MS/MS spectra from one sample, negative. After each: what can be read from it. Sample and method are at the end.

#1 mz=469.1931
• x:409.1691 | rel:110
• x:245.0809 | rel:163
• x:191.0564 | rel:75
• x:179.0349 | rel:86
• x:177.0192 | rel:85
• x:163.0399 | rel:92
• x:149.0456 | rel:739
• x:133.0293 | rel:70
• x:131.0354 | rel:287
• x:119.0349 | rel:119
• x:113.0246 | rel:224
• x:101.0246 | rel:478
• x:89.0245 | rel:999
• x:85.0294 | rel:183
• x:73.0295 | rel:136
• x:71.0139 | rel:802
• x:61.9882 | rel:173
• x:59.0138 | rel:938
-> Composition C19H33O13-; not identified further. Confidence 0.99. CE 27.5.
Peak formulas, by exact mass: 59.0138 C2H3O2-; 71.0139 C3H3O2-; 73.0295 C3H5O2-; 85.0294 C4H5O2-; 89.0245 C3H5O3-; 101.0246 C4H5O3-; 113.0246 C5H5O3-; 119.0349 C4H7O4-; 131.0354 C5H7O4-; 133.0293 C8H5O2-; 149.0456 C5H9O5-; 163.0399 C9H7O3-; 177.0192 C9H5O4-; 179.0349 C9H7O4-; 191.0564 C7H11O6-

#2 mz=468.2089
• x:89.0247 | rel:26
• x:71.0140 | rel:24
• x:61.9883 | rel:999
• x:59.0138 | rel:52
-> Formula only (level 4): ion C19H34NO12-; adduct uncertain. CE 27.5.
Peak formulas, by exact mass: 59.0138 C2H3O2-

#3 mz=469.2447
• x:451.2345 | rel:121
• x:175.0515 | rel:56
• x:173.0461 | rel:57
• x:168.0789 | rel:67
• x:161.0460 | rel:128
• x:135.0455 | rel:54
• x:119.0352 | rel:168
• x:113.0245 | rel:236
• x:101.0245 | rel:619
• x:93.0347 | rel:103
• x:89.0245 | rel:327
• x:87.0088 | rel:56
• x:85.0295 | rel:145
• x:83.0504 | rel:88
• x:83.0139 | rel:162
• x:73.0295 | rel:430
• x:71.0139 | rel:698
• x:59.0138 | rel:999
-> Best formula C24H38O9 as [M-H]-; not identified further. CE 27.5.
Peak formulas, by exact mass: 59.0138 C2H3O2-; 71.0139 C3H3O2-; 73.0295 C3H5O2-; 83.0139 C4H3O2-; 83.0504 C5H7O-; 85.0295 C4H5O2-; 87.0088 C3H3O3-; 89.0245 C3H5O3-; 93.0347 C6H5O-; 101.0245 C4H5O3-; 113.0245 C5H5O3-; 119.0352 C4H7O4-; 135.0455 C8H7O2-; 161.0460 C6H9O5-; 173.0461 C7H9O5-; 451.2345 C24H35O8- loss of H2O

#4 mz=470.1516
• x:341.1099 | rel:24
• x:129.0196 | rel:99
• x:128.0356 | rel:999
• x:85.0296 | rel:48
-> Best ion formula, uncertain: C17H28NO14-. Confidence 0.81. CE 27.5.
Peak formulas, by exact mass: 85.0296 C4H5O2-; 128.0356 C5H6NO3-; 129.0196 C5H5O4-

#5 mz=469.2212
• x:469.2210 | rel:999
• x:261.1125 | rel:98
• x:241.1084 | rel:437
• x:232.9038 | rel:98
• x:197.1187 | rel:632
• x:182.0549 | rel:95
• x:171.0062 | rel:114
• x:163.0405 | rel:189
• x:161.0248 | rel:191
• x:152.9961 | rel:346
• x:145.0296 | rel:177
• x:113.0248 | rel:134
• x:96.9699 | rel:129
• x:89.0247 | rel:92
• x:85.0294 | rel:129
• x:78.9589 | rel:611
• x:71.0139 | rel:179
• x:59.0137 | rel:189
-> Composition C20H38O10P-; not identified further. Confidence 0.96. CE 27.5.
Peak formulas, by exact mass: 59.0137 C2H3O2-; 71.0139 C3H3O2-; 78.9589 O3P-; 85.0294 C4H5O2-; 89.0247 C3H5O3-; 96.9699 H2O4P-; 113.0248 C5H5O3-; 145.0296 C9H5O2-; 152.9961 C3H6O5P-; 161.0248 C9H5O3-; 163.0405 C9H7O3-; 171.0062 C3H8O6P-; 197.1187 C11H17O3-; 241.1084 C12H17O5-; 261.1125 C8H22O7P-; 469.2210 precursor

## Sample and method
Study organism: Lygodium japonicum
Mass spectrometer: Q Exactive
Project: Reference metabolome of Lygodium japonicum, several tissues, redundant spectra removed
